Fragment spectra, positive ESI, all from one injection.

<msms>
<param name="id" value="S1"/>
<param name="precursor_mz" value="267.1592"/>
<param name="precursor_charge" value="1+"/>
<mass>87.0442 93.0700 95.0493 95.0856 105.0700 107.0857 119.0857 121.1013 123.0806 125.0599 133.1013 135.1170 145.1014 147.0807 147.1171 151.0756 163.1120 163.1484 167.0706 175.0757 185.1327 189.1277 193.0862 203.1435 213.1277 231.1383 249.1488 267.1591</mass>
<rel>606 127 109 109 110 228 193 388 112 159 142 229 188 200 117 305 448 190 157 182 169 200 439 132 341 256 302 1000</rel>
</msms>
Ion formula C15H23O4+; adduct and structure open. Estimated probability 1.00. Retention 6.4 min.
Peak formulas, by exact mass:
267.1591 C15H23O4+ (precursor)
249.1488 C15H21O3+ (H2O lost)
231.1383 C15H19O2+ (2 H2O lost)
213.1277 C15H17O+ (3 H2O lost)
203.1435 C14H19O+ (CH2O2 + H2O lost)
193.0862 C11H13O3+ (C4H10O lost)
189.1277 C13H17O+ (C2H6O3 lost)
185.1327 C14H17+ (CH6O4 lost)
167.0706 C9H11O3+ (C6H12O lost)
163.1484 C12H19+ (C3H4O4 lost)
163.1120 C11H15O+ (C4H8O3 lost)
151.0756 C9H11O2+ (C6H12O2 lost)
147.1171 C11H15+ (C4H8O4 lost)
147.0807 C10H11O+ (C5H12O3 lost)
145.1014 C11H13+ (C4H10O4 lost)
135.1170 C10H15+ (C5H8O4 lost)
133.1013 C10H13+ (C5H10O4 lost)
125.0599 C7H9O2+ (C8H14O2 lost)
123.0806 C8H11O+ (C7H12O3 lost)
121.1013 C9H13+ (C6H10O4 lost)
119.0857 C9H11+ (C6H12O4 lost)
107.0857 C8H11+ (C7H12O4 lost)
105.0700 C8H9+ (C7H14O4 lost)
95.0856 C7H11+ (C8H12O4 lost)
95.0493 C6H7O+ (C9H16O3 lost)
93.0700 C7H9+ (C8H14O4 lost)
87.0442 C4H7O2+ (C11H16O2 lost)

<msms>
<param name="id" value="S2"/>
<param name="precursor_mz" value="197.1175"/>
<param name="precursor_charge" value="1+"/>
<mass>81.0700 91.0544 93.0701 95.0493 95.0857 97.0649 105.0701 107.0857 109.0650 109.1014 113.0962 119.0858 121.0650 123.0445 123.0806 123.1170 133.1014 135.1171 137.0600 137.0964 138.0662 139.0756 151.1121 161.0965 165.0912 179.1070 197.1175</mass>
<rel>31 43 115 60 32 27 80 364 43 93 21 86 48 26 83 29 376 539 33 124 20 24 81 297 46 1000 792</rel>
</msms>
Putatively Loliolide (C11H16O3, [M+H]+): CC1(C)CC(O)CC2(C)OC(=O)C=C12. Class: Benzofurans. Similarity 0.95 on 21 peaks. Retention 6.5 min.
Peak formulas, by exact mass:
197.1175 C11H17O3+ (precursor)
179.1070 C11H15O2+ (H2O lost)
161.0965 C11H13O+ (2 H2O lost)
151.1121 C10H15O+ (CH2O2 lost)
137.0964 C9H13O+ (C2H4O2 lost)
137.0600 C8H9O2+ (C3H8O lost)
135.1171 C10H15+ (CH2O3 lost)
133.1014 C10H13+ (CH2O2 + H2O lost)
123.1170 C9H15+ (C2H2O3 lost)
123.0806 C8H11O+ (C3H6O2 lost)
123.0445 C7H7O2+ (C4H10O lost)
121.0650 C8H9O+ (C3H8O2 lost)
119.0858 C9H11+ (C2H6O3 lost)
109.1014 C8H13+ (C3H4O3 lost)
109.0650 C7H9O+ (C4H8O2 lost)
107.0857 C8H11+ (C3H6O3 lost)
105.0701 C8H9+ (C3H8O3 lost)
95.0857 C7H11+ (C4H6O3 lost)
95.0493 C6H7O+ (C5H10O2 lost)
93.0701 C7H9+ (C4H8O3 lost)
91.0544 C7H7+ (C4H10O3 lost)
81.0700 C6H9+ (C5H8O3 lost)

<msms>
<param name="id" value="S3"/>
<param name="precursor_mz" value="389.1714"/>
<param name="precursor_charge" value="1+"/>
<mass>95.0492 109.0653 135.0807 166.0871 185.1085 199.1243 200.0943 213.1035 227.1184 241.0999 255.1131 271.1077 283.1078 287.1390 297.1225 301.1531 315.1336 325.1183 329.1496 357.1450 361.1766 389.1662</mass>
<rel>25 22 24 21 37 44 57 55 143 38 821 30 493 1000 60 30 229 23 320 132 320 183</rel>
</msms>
Ion C20H25N2O6+, likely [M+H]+ of C20H24N2O6; structure open. Estimated probability 0.90. Retention 6.6 min.
Peak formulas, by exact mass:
361.1766 C19H25N2O5+ (CO lost)
357.1450 C19H21N2O5+ (CH4O lost)
329.1496 C18H21N2O4+ (C2H4O2 lost)
315.1336 C17H19N2O4+ (C3H6O2 lost)
287.1390 C16H19N2O3+ (C4H6O3 lost)
283.1078 C16H15N2O3+ (C4H10O3 lost)
255.1131 C15H15N2O2+ (C5H10O4 lost)
227.1184 C14H15N2O+ (C6H10O5 lost)
213.1035 C13H13N2O+ (C7H12O5 lost)
199.1243 C13H15N2+ (C7H10O6 lost)

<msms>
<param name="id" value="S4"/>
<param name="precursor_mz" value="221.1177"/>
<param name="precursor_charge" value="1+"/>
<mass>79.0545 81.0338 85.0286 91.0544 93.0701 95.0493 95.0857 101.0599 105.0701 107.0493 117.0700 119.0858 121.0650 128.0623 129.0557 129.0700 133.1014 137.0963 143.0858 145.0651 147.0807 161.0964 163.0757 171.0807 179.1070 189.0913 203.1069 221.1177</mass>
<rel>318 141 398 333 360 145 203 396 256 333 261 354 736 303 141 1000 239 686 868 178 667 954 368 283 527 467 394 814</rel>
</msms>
Ion formula C13H17O3+; adduct and structure open. Estimated probability 1.00. Retention 6.1 min.
Peak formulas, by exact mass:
221.1177 C13H17O3+ (precursor)
203.1069 C13H15O2+ (H2O lost)
189.0913 C12H13O2+ (CH4O lost)
179.1070 C11H15O2+ (C2H2O lost)
171.0807 C12H11O+ (CH6O2 lost)
163.0757 C10H11O2+ (C3H6O lost)
161.0964 C11H13O+ (C2H4O2 lost)
147.0807 C10H11O+ (C3H6O2 lost)
145.0651 C10H9O+ (C3H8O2 lost)
143.0858 C11H11+ (C2H6O3 lost)
137.0963 C9H13O+ (C4H4O2 lost)
133.1014 C10H13+ (C3H4O3 lost)
129.0700 C10H9+ (C3H8O3 lost)
129.0557 C6H9O3+ (C7H8 lost)
128.0623 C10H8+•
121.0650 C8H9O+ (C5H8O2 lost)
119.0858 C9H11+ (C4H6O3 lost)
117.0700 C9H9+ (C4H8O3 lost)
107.0493 C7H7O+ (C6H10O2 lost)
105.0701 C8H9+ (C5H8O3 lost)
101.0599 C5H9O2+ (C8H8O lost)
95.0857 C7H11+ (C6H6O3 lost)
95.0493 C6H7O+ (C7H10O2 lost)
93.0701 C7H9+ (C6H8O3 lost)
91.0544 C7H7+ (C6H10O3 lost)
85.0286 C4H5O2+ (C9H12O lost)
81.0338 C5H5O+ (C8H12O2 lost)
79.0545 C6H7+ (C7H10O3 lost)

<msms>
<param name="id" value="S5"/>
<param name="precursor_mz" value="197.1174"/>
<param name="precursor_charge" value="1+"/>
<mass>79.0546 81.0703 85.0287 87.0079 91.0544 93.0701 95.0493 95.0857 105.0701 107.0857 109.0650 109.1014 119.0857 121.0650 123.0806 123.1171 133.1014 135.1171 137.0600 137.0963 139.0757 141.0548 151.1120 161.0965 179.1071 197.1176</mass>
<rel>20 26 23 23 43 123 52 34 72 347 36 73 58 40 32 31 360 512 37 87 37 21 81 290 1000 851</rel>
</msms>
[M+H]+, C11H16O3, CC1(C)CC(O)CC2(C)OC(=O)C=C12, Loliolide [level 2]. Belongs to Organoheterocyclic compounds > Benzofurans. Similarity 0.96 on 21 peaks. Retention 6.0 min.
Peak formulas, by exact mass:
197.1176 C11H17O3+ (precursor)
179.1071 C11H15O2+ (H2O lost)
161.0965 C11H13O+ (2 H2O lost)
151.1120 C10H15O+ (CH2O2 lost)
137.0963 C9H13O+ (C2H4O2 lost)
137.0600 C8H9O2+ (C3H8O lost)
135.1171 C10H15+ (CH2O3 lost)
133.1014 C10H13+ (CH2O2 + H2O lost)
123.1171 C9H15+ (C2H2O3 lost)
123.0806 C8H11O+ (C3H6O2 lost)
121.0650 C8H9O+ (C3H8O2 lost)
119.0857 C9H11+ (C2H6O3 lost)
109.1014 C8H13+ (C3H4O3 lost)
109.0650 C7H9O+ (C4H8O2 lost)
107.0857 C8H11+ (C3H6O3 lost)
105.0701 C8H9+ (C3H8O3 lost)
95.0857 C7H11+ (C4H6O3 lost)
95.0493 C6H7O+ (C5H10O2 lost)
93.0701 C7H9+ (C4H8O3 lost)
91.0544 C7H7+ (C4H10O3 lost)
81.0703 C6H9+ (C5H8O3 lost)
79.0546 C6H7+ (C5H10O3 lost)

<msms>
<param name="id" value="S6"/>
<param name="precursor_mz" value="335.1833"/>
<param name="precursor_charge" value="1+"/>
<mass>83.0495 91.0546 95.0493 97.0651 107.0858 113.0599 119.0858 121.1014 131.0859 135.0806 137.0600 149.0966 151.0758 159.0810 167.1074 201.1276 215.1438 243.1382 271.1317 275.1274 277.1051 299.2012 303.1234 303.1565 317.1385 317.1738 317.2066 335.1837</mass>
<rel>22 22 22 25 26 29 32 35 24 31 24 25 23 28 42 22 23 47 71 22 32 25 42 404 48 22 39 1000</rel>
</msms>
Ion formula C17H28NaO5+; adduct and structure open. Estimated probability 0.91. Retention 6.4 min.
Peak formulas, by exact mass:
335.1837 C17H28NaO5+ (precursor)
317.1738 C17H26NaO4+ (H2O lost)
303.1565 C16H24NaO4+ (CH4O lost)
277.1051 C13H18NaO5+ (C4H10 lost)
243.1382 C16H19O2+ (CH9NaO3 lost)
215.1438 C15H19O+ (C2H9NaO4 lost)
201.1276 C14H17O+ (C3H11NaO4 lost)
167.1074 C10H15O2+ (C7H13NaO3 lost)
159.0810 C11H11O+ (C6H17NaO4 lost)
151.0758 C9H11O2+ (C8H17NaO3 lost)
149.0966 C10H13O+ (C7H15NaO4 lost)
137.0600 C8H9O2+ (C9H19NaO3 lost)
135.0806 C9H11O+
131.0859 C10H11+
121.1014 C9H13+
119.0858 C9H11+
113.0599 C6H9O2+
107.0858 C8H11+
97.0651 C6H9O+
95.0493 C6H7O+
91.0546 C7H7+
83.0495 C5H7O+
Ranked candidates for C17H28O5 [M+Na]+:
COC(C)(C)CCCC(C)CC=C(C(=O)O)C(C)=CC(=O)O 14%
none of these 86%

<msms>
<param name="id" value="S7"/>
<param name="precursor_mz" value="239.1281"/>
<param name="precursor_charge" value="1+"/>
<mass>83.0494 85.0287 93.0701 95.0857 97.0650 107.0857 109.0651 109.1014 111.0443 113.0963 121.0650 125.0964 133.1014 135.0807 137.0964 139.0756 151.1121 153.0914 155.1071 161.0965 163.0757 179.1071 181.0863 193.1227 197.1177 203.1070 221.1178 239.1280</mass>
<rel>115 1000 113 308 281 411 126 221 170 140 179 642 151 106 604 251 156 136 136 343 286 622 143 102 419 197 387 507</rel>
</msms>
Ion formula C13H19O4+; adduct and structure open. Estimated probability 1.00. Retention 6.0 min.
Peak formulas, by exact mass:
239.1280 C13H19O4+ (precursor)
221.1178 C13H17O3+ (H2O lost)
203.1070 C13H15O2+ (2 H2O lost)
197.1177 C11H17O3+ (C2H2O lost)
193.1227 C12H17O2+ (CH2O2 lost)
181.0863 C10H13O3+ (C3H6O lost)
179.1071 C11H15O2+ (C2H4O2 lost)
163.0757 C10H11O2+ (C3H8O2 lost)
161.0965 C11H13O+ (C2H6O3 lost)
155.1071 C9H15O2+ (C4H4O2 lost)
153.0914 C9H13O2+ (C4H6O2 lost)
151.1121 C10H15O+ (C3H4O3 lost)
139.0756 C8H11O2+ (C5H8O2 lost)
137.0964 C9H13O+ (C4H6O3 lost)
135.0807 C9H11O+ (C4H8O3 lost)
133.1014 C10H13+ (C3H6O4 lost)
125.0964 C8H13O+ (C5H6O3 lost)
121.0650 C8H9O+ (C5H10O3 lost)
113.0963 C7H13O+ (C6H6O3 lost)
111.0443 C6H7O2+ (C7H12O2 lost)
109.1014 C8H13+ (C5H6O4 lost)
109.0651 C7H9O+ (C6H10O3 lost)
107.0857 C8H11+ (C5H8O4 lost)
97.0650 C6H9O+ (C7H10O3 lost)
95.0857 C7H11+ (C6H8O4 lost)
93.0701 C7H9+ (C6H10O4 lost)
85.0287 C4H5O2+ (C9H14O2 lost)
83.0494 C5H7O+ (C8H12O3 lost)

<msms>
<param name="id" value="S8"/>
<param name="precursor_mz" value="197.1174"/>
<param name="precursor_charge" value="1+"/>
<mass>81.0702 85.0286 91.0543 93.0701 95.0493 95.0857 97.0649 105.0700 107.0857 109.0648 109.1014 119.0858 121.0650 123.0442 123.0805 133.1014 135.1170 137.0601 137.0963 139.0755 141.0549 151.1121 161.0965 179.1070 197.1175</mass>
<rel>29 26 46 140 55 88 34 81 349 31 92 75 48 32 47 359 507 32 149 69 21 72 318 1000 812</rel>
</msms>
Putatively Loliolide (C11H16O3, [M+H]+): CC1(C)CC(O)CC2(C)OC(=O)C=C12. Compound class: Benzofurans. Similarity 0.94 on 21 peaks. Retention 6.1 min.
Peak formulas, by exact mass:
197.1175 C11H17O3+ (precursor)
179.1070 C11H15O2+ (H2O lost)
161.0965 C11H13O+ (2 H2O lost)
151.1121 C10H15O+ (CH2O2 lost)
137.0963 C9H13O+ (C2H4O2 lost)
137.0601 C8H9O2+ (C3H8O lost)
135.1170 C10H15+ (CH2O3 lost)
133.1014 C10H13+ (CH2O2 + H2O lost)
123.0805 C8H11O+ (C3H6O2 lost)
123.0442 C7H7O2+ (C4H10O lost)
121.0650 C8H9O+ (C3H8O2 lost)
119.0858 C9H11+ (C2H6O3 lost)
109.1014 C8H13+ (C3H4O3 lost)
109.0648 C7H9O+ (C4H8O2 lost)
107.0857 C8H11+ (C3H6O3 lost)
105.0700 C8H9+ (C3H8O3 lost)
95.0857 C7H11+ (C4H6O3 lost)
95.0493 C6H7O+ (C5H10O2 lost)
93.0701 C7H9+ (C4H8O3 lost)
91.0543 C7H7+ (C4H10O3 lost)
81.0702 C6H9+ (C5H8O3 lost)

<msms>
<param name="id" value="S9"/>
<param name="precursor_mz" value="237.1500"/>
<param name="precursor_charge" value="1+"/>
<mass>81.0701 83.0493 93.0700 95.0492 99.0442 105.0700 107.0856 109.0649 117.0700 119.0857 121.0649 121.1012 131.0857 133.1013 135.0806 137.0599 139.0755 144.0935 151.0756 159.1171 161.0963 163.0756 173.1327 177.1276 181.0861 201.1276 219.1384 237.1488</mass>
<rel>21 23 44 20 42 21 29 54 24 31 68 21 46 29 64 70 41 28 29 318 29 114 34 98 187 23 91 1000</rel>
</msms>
Ion C14H21O3+, likely [M+H]+ of C14H20O3; structure open. Estimated probability 0.90. Retention 6.1 min.
Peak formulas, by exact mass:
237.1488 C14H21O3+ (precursor)
219.1384 C14H19O2+ (H2O lost)
201.1276 C14H17O+ (2 H2O lost)
181.0861 C10H13O3+ (C4H8 lost)
177.1276 C12H17O+ (C2H4O2 lost)
173.1327 C13H17+ (CH2O2 + H2O lost)
163.0756 C10H11O2+ (C4H10O lost)
161.0963 C11H13O+ (C3H8O2 lost)
159.1171 C12H15+ (C2H6O3 lost)
151.0756 C9H11O2+ (C5H10O lost)
139.0755 C8H11O2+ (C6H10O lost)
137.0599 C8H9O2+ (C6H12O lost)
135.0806 C9H11O+ (C5H10O2 lost)
133.1013 C10H13+ (C4H8O3 lost)
131.0857 C10H11+ (C4H10O3 lost)
121.1012 C9H13+ (C5H8O3 lost)
121.0649 C8H9O+ (C6H12O2 lost)
119.0857 C9H11+ (C5H10O3 lost)
117.0700 C9H9+ (C5H12O3 lost)
109.0649 C7H9O+ (C7H12O2 lost)
107.0856 C8H11+ (C6H10O3 lost)
105.0700 C8H9+ (C6H12O3 lost)
99.0442 C5H7O2+ (C9H14O lost)
95.0492 C6H7O+ (C8H14O2 lost)
93.0700 C7H9+ (C7H12O3 lost)
83.0493 C5H7O+ (C9H14O2 lost)
81.0701 C6H9+ (C8H12O3 lost)

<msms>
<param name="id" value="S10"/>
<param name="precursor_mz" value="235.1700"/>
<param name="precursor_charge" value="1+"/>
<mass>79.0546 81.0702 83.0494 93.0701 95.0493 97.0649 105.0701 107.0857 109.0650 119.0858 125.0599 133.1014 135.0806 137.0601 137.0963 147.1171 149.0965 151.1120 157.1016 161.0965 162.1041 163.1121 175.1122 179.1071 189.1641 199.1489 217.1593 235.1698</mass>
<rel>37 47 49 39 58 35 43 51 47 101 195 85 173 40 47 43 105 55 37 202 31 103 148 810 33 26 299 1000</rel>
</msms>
Ion C15H23O2+, likely [M+H]+ of C15H22O2; structure open. Estimated probability 0.80. Retention 6.2 min.
Peak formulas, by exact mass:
235.1698 C15H23O2+ (precursor)
217.1593 C15H21O+ (H2O lost)
189.1641 C14H21+ (CH2O2 lost)
179.1071 C11H15O2+ (C4H8 lost)
175.1122 C12H15O+ (C3H8O lost)
163.1121 C11H15O+ (C4H8O lost)
161.0965 C11H13O+ (C4H10O lost)
157.1016 C12H13+ (C3H10O2 lost)
151.1120 C10H15O+ (C5H8O lost)
149.0965 C10H13O+ (C5H10O lost)
147.1171 C11H15+ (C4H8O2 lost)
137.0963 C9H13O+ (C6H10O lost)
137.0601 C8H9O2+ (C7H14 lost)
135.0806 C9H11O+ (C6H12O lost)
133.1014 C10H13+ (C5H10O2 lost)
125.0599 C7H9O2+ (C8H14 lost)
119.0858 C9H11+ (C6H12O2 lost)
109.0650 C7H9O+ (C8H14O lost)
107.0857 C8H11+ (C7H12O2 lost)
105.0701 C8H9+ (C7H14O2 lost)
97.0649 C6H9O+ (C9H14O lost)
95.0493 C6H7O+ (C9H16O lost)
93.0701 C7H9+ (C8H14O2 lost)
83.0494 C5H7O+ (C10H16O lost)
81.0702 C6H9+ (C9H14O2 lost)
79.0546 C6H7+ (C9H16O2 lost)

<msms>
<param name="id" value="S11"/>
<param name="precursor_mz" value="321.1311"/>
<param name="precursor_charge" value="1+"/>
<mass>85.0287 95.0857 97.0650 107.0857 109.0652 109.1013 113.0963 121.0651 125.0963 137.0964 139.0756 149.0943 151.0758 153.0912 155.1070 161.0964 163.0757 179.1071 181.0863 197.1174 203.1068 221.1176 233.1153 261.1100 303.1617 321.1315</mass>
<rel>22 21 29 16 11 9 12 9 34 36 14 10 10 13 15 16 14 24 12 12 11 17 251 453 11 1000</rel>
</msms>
Ion C15H22NaO6+, likely [M+Na]+ of C15H22O6; structure open. Estimated probability 0.94. Retention 6.0 min.
Peak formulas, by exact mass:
321.1315 C15H22NaO6+ (precursor)
261.1100 C13H18NaO4+ (C2H4O2 lost)
233.1153 C12H18NaO3+ (C3H4O3 lost)
179.1071 C11H15O2+ (C4H7NaO4 lost)
137.0964 C9H13O+ (C6H9NaO5 lost)
125.0963 C8H13O+ (C7H9NaO5 lost)
97.0650 C6H9O+
95.0857 C7H11+
85.0287 C4H5O2+

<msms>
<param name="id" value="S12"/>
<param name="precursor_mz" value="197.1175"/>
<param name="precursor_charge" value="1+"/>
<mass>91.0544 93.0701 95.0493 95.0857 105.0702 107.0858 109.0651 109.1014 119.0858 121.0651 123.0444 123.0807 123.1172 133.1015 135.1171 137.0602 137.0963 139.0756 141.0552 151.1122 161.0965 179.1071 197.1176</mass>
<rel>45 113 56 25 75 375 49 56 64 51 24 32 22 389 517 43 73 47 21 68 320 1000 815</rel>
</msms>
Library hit: Loliolide; C11H16O3; [M+H]+; CC1(C)CC(O)CC2(C)OC(=O)C=C12. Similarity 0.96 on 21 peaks. Retention 6.2 min.
Peak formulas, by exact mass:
197.1176 C11H17O3+ (precursor)
179.1071 C11H15O2+ (H2O lost)
161.0965 C11H13O+ (2 H2O lost)
151.1122 C10H15O+ (CH2O2 lost)
137.0963 C9H13O+ (C2H4O2 lost)
137.0602 C8H9O2+ (C3H8O lost)
135.1171 C10H15+ (CH2O3 lost)
133.1015 C10H13+ (CH2O2 + H2O lost)
123.1172 C9H15+ (C2H2O3 lost)
123.0807 C8H11O+ (C3H6O2 lost)
123.0444 C7H7O2+ (C4H10O lost)
121.0651 C8H9O+ (C3H8O2 lost)
119.0858 C9H11+ (C2H6O3 lost)
109.1014 C8H13+ (C3H4O3 lost)
109.0651 C7H9O+ (C4H8O2 lost)
107.0858 C8H11+ (C3H6O3 lost)
105.0702 C8H9+ (C3H8O3 lost)
95.0857 C7H11+ (C4H6O3 lost)
95.0493 C6H7O+ (C5H10O2 lost)
93.0701 C7H9+ (C4H8O3 lost)
91.0544 C7H7+ (C4H10O3 lost)

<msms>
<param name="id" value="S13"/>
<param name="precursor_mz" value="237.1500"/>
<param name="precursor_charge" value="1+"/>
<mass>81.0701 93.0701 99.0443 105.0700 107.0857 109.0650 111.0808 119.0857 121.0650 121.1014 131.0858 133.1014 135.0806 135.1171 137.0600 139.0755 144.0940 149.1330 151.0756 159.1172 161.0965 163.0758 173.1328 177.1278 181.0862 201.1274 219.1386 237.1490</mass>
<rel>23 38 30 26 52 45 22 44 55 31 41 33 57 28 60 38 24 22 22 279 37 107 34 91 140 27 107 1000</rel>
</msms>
Ion C14H21O3+, likely [M+H]+ of C14H20O3; structure open. Estimated probability 0.90. Retention 6.2 min.
Peak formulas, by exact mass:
237.1490 C14H21O3+ (precursor)
219.1386 C14H19O2+ (H2O lost)
201.1274 C14H17O+ (2 H2O lost)
181.0862 C10H13O3+ (C4H8 lost)
177.1278 C12H17O+ (C2H4O2 lost)
173.1328 C13H17+ (CH2O2 + H2O lost)
163.0758 C10H11O2+ (C4H10O lost)
161.0965 C11H13O+ (C3H8O2 lost)
159.1172 C12H15+ (C2H6O3 lost)
151.0756 C9H11O2+ (C5H10O lost)
149.1330 C11H17+ (C3H4O3 lost)
139.0755 C8H11O2+ (C6H10O lost)
137.0600 C8H9O2+ (C6H12O lost)
135.1171 C10H15+ (C4H6O3 lost)
135.0806 C9H11O+ (C5H10O2 lost)
133.1014 C10H13+ (C4H8O3 lost)
131.0858 C10H11+ (C4H10O3 lost)
121.1014 C9H13+ (C5H8O3 lost)
121.0650 C8H9O+ (C6H12O2 lost)
119.0857 C9H11+ (C5H10O3 lost)
111.0808 C7H11O+ (C7H10O2 lost)
109.0650 C7H9O+ (C7H12O2 lost)
107.0857 C8H11+ (C6H10O3 lost)
105.0700 C8H9+ (C6H12O3 lost)
99.0443 C5H7O2+ (C9H14O lost)
93.0701 C7H9+ (C7H12O3 lost)
81.0701 C6H9+ (C8H12O3 lost)

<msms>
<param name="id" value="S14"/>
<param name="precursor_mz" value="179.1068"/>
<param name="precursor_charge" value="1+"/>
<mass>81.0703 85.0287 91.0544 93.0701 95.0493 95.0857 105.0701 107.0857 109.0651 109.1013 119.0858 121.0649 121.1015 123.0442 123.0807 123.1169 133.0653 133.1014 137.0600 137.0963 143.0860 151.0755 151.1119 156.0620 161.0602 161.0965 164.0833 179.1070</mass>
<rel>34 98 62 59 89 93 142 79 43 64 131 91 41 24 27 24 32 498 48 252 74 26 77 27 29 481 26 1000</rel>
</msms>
Ion formula C11H15O2+; adduct and structure open. Estimated probability 1.00. Possibly an in-source product of S8. Retention 6.1 min.
Peak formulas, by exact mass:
179.1070 C11H15O2+ (precursor)
161.0965 C11H13O+ (H2O lost)
151.1119 C10H15O+ (CO lost)
151.0755 C9H11O2+ (C2H4 lost)
143.0860 C11H11+ (2 H2O lost)
137.0963 C9H13O+ (C2H2O lost)
137.0600 C8H9O2+ (C3H6 lost)
133.1014 C10H13+ (CH2O2 lost)
133.0653 C9H9O+ (C2H6O lost)
123.1169 C9H15+ (C2O2 lost)
123.0807 C8H11O+ (C3H4O lost)
123.0442 C7H7O2+ (C4H8 lost)
121.1015 C9H13+ (C2H2O2 lost)
121.0649 C8H9O+ (C3H6O lost)
119.0858 C9H11+ (C2H4O2 lost)
109.1013 C8H13+ (C3H2O2 lost)
109.0651 C7H9O+ (C4H6O lost)
107.0857 C8H11+ (C3H4O2 lost)
105.0701 C8H9+ (C3H6O2 lost)
95.0857 C7H11+ (C4H4O2 lost)
95.0493 C6H7O+ (C5H8O lost)
93.0701 C7H9+ (C4H6O2 lost)
91.0544 C7H7+ (C4H8O2 lost)
85.0287 C4H5O2+ (C7H10 lost)
81.0703 C6H9+ (C5H6O2 lost)

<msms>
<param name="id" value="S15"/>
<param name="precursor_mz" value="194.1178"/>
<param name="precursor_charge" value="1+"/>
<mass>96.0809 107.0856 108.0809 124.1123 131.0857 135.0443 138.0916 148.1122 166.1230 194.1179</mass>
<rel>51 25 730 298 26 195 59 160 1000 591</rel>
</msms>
Ion C11H16NO2+, likely [M+H]+ of C11H15NO2; structure open. Estimated probability 0.97. Retention 6.5 min.
Peak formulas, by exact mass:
194.1179 C11H16NO2+ (precursor)
166.1230 C10H16NO+ (CO lost)
148.1122 C10H14N+ (CH2O2 lost)
138.0916 C8H12NO+ (C3H4O lost)
135.0443 C8H7O2+ (C3H9N lost)
124.1123 C8H14N+ (C3H2O2 lost)
108.0809 C7H10N+ (C4H6O2 lost)
96.0809 C6H10N+ (C5H6O2 lost)

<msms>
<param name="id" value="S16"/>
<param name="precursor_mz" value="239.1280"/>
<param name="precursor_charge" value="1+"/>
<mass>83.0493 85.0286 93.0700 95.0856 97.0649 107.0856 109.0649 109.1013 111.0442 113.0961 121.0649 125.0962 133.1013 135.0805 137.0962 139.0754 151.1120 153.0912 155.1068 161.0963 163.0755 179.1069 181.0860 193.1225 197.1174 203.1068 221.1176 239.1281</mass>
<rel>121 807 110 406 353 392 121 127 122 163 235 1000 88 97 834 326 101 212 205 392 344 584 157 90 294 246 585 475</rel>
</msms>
Ion formula C13H19O4+; adduct and structure open. Estimated probability 1.00. Retention 6.1 min.
Peak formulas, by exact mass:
239.1281 C13H19O4+ (precursor)
221.1176 C13H17O3+ (H2O lost)
203.1068 C13H15O2+ (2 H2O lost)
197.1174 C11H17O3+ (C2H2O lost)
193.1225 C12H17O2+ (CH2O2 lost)
181.0860 C10H13O3+ (C3H6O lost)
179.1069 C11H15O2+ (C2H4O2 lost)
163.0755 C10H11O2+ (C3H8O2 lost)
161.0963 C11H13O+ (C2H6O3 lost)
155.1068 C9H15O2+ (C4H4O2 lost)
153.0912 C9H13O2+ (C4H6O2 lost)
151.1120 C10H15O+ (C3H4O3 lost)
139.0754 C8H11O2+ (C5H8O2 lost)
137.0962 C9H13O+ (C4H6O3 lost)
135.0805 C9H11O+ (C4H8O3 lost)
133.1013 C10H13+ (C3H6O4 lost)
125.0962 C8H13O+ (C5H6O3 lost)
121.0649 C8H9O+ (C5H10O3 lost)
113.0961 C7H13O+ (C6H6O3 lost)
111.0442 C6H7O2+ (C7H12O2 lost)
109.1013 C8H13+ (C5H6O4 lost)
109.0649 C7H9O+ (C6H10O3 lost)
107.0856 C8H11+ (C5H8O4 lost)
97.0649 C6H9O+ (C7H10O3 lost)
95.0856 C7H11+ (C6H8O4 lost)
93.0700 C7H9+ (C6H10O4 lost)
85.0286 C4H5O2+ (C9H14O2 lost)
83.0493 C5H7O+ (C8H12O3 lost)

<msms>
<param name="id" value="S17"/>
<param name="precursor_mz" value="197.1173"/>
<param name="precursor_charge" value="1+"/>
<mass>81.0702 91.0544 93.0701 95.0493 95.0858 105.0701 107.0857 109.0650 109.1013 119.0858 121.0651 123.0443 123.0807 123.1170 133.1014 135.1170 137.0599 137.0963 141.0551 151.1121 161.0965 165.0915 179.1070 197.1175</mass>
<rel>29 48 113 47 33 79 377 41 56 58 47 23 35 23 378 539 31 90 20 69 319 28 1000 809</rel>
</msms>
Loliolide, C11H16O3, [M+H]+, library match (level 2). SMILES CC1(C)CC(O)CC2(C)OC(=O)C=C12. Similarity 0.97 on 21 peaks. Retention 6.3 min.
Peak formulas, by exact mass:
197.1175 C11H17O3+ (precursor)
179.1070 C11H15O2+ (H2O lost)
161.0965 C11H13O+ (2 H2O lost)
151.1121 C10H15O+ (CH2O2 lost)
137.0963 C9H13O+ (C2H4O2 lost)
137.0599 C8H9O2+ (C3H8O lost)
135.1170 C10H15+ (CH2O3 lost)
133.1014 C10H13+ (CH2O2 + H2O lost)
123.1170 C9H15+ (C2H2O3 lost)
123.0807 C8H11O+ (C3H6O2 lost)
123.0443 C7H7O2+ (C4H10O lost)
121.0651 C8H9O+ (C3H8O2 lost)
119.0858 C9H11+ (C2H6O3 lost)
109.1013 C8H13+ (C3H4O3 lost)
109.0650 C7H9O+ (C4H8O2 lost)
107.0857 C8H11+ (C3H6O3 lost)
105.0701 C8H9+ (C3H8O3 lost)
95.0858 C7H11+ (C4H6O3 lost)
95.0493 C6H7O+ (C5H10O2 lost)
93.0701 C7H9+ (C4H8O3 lost)
91.0544 C7H7+ (C4H10O3 lost)
81.0702 C6H9+ (C5H8O3 lost)

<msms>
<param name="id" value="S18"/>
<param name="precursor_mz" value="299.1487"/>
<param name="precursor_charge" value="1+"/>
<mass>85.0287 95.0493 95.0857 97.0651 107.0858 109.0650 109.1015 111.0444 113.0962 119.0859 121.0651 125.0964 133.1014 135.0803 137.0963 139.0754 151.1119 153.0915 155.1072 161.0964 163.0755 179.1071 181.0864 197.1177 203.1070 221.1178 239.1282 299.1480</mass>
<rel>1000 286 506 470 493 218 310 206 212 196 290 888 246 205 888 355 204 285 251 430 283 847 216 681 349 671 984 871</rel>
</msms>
Ion C15H23O6+, likely [M+H]+ of C15H22O6; structure open. Estimated probability 0.92. Retention 6.1 min.
Peak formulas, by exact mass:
299.1480 C15H23O6+ (precursor)
239.1282 C13H19O4+ (C2H4O2 lost)
221.1178 C13H17O3+ (C2H6O3 lost)
203.1070 C13H15O2+ (C2H8O4 lost)
197.1177 C11H17O3+ (C4H6O3 lost)
181.0864 C10H13O3+ (C5H10O3 lost)
179.1071 C11H15O2+ (C4H8O4 lost)
163.0755 C10H11O2+ (C5H12O4 lost)
161.0964 C11H13O+ (C4H10O5 lost)
155.1072 C9H15O2+ (C6H8O4 lost)
153.0915 C9H13O2+ (C6H10O4 lost)
151.1119 C10H15O+ (C5H8O5 lost)
139.0754 C8H11O2+ (C7H12O4 lost)
137.0963 C9H13O+ (C6H10O5 lost)
135.0803 C9H11O+ (C6H12O5 lost)
133.1014 C10H13+ (C5H10O6 lost)
125.0964 C8H13O+ (C7H10O5 lost)
121.0651 C8H9O+ (C7H14O5 lost)
119.0859 C9H11+ (C6H12O6 lost)
113.0962 C7H13O+ (C8H10O5 lost)
111.0444 C6H7O2+ (C9H16O4 lost)
109.1015 C8H13+ (C7H10O6 lost)
109.0650 C7H9O+ (C8H14O5 lost)
107.0858 C8H11+ (C7H12O6 lost)
97.0651 C6H9O+
95.0857 C7H11+
95.0493 C6H7O+
85.0287 C4H5O2+

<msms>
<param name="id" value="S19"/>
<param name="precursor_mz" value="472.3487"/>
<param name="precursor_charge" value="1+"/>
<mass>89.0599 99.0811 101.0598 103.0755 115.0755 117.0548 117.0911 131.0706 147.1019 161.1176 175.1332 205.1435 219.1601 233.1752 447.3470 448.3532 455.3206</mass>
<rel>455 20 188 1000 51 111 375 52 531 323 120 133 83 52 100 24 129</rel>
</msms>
Ion C22H50NO9+, likely [M+NH4]+ of C22H46O9; structure open. Likely class: Organooxygen compounds. Estimated probability 0.93. Retention 6.5 min.
Peak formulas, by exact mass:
455.3206 C22H47O9+ (NH3 lost)
233.1752 C12H25O4+
219.1601 C11H23O4+
205.1435 C10H21O4+
175.1332 C9H19O3+
161.1176 C8H17O3+
147.1019 C7H15O3+
131.0706 C6H11O3+
117.0911 C6H13O2+
117.0548 C5H9O3+
115.0755 C6H11O2+
103.0755 C5H11O2+
101.0598 C5H9O2+
89.0599 C4H9O2+

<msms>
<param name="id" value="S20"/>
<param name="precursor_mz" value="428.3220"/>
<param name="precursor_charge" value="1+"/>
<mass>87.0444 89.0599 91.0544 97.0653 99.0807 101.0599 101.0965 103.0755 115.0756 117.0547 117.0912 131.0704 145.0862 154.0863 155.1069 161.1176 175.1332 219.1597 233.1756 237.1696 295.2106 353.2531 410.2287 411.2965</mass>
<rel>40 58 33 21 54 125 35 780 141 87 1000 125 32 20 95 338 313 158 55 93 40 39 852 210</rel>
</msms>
Ion C20H46NO8+, likely [M+NH4]+ of C20H42O8; structure open. Estimated probability 0.94. Retention 6.3 min.
Peak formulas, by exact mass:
411.2965 C20H43O8+ (NH3 lost)
237.1696 C11H25O5+ (C9H21NO3 lost)
233.1756 C12H25O4+ (C8H21NO4 lost)
219.1597 C11H23O4+
175.1332 C9H19O3+
161.1176 C8H17O3+
155.1069 C9H15O2+
131.0704 C6H11O3+
117.0912 C6H13O2+
117.0547 C5H9O3+
115.0756 C6H11O2+
103.0755 C5H11O2+
101.0599 C5H9O2+
99.0807 C6H11O+
89.0599 C4H9O2+

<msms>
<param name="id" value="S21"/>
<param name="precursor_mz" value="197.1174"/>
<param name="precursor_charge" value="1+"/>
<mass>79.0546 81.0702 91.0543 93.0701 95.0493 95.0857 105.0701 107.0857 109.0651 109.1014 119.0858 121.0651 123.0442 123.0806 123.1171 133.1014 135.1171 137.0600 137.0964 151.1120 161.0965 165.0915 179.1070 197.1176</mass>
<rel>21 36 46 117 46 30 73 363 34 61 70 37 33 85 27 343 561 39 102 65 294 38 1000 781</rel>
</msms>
Putatively Loliolide (C11H16O3, [M+H]+): CC1(C)CC(O)CC2(C)OC(=O)C=C12. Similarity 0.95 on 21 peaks. Retention 6.4 min.
Peak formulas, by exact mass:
197.1176 C11H17O3+ (precursor)
179.1070 C11H15O2+ (H2O lost)
161.0965 C11H13O+ (2 H2O lost)
151.1120 C10H15O+ (CH2O2 lost)
137.0964 C9H13O+ (C2H4O2 lost)
137.0600 C8H9O2+ (C3H8O lost)
135.1171 C10H15+ (CH2O3 lost)
133.1014 C10H13+ (CH2O2 + H2O lost)
123.1171 C9H15+ (C2H2O3 lost)
123.0806 C8H11O+ (C3H6O2 lost)
123.0442 C7H7O2+ (C4H10O lost)
121.0651 C8H9O+ (C3H8O2 lost)
119.0858 C9H11+ (C2H6O3 lost)
109.1014 C8H13+ (C3H4O3 lost)
109.0651 C7H9O+ (C4H8O2 lost)
107.0857 C8H11+ (C3H6O3 lost)
105.0701 C8H9+ (C3H8O3 lost)
95.0857 C7H11+ (C4H6O3 lost)
95.0493 C6H7O+ (C5H10O2 lost)
93.0701 C7H9+ (C4H8O3 lost)
91.0543 C7H7+ (C4H10O3 lost)
81.0702 C6H9+ (C5H8O3 lost)
79.0546 C6H7+ (C5H10O3 lost)

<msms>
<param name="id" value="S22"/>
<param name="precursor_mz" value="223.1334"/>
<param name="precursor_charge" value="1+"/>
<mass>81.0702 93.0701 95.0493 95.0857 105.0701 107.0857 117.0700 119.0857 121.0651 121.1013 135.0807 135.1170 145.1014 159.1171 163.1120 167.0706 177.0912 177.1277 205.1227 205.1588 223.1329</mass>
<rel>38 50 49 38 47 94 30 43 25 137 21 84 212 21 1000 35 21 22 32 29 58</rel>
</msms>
Ion formula C13H19O3+; adduct and structure open. Estimated probability 1.00. Retention 6.5 min.
Peak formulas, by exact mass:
223.1329 C13H19O3+ (precursor)
163.1120 C11H15O+ (C2H4O2 lost)
145.1014 C11H13+ (C2H6O3 lost)
135.1170 C10H15+ (C3H4O3 lost)
121.1013 C9H13+ (C4H6O3 lost)
119.0857 C9H11+ (C4H8O3 lost)
107.0857 C8H11+ (C5H8O3 lost)
105.0701 C8H9+ (C5H10O3 lost)
95.0493 C6H7O+ (C7H12O2 lost)
93.0701 C7H9+ (C6H10O3 lost)

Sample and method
Organism or sample type: Pseudo-nitzschia delicatissima
Mass spectrometer: Q-Exactive
Study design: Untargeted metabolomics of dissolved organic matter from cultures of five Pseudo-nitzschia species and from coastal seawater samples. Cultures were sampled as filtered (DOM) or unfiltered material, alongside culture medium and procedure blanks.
Material: culture dissolved organic matter
Extract: unfiltered
Dataset: Pseudonitzschia Metabolomes
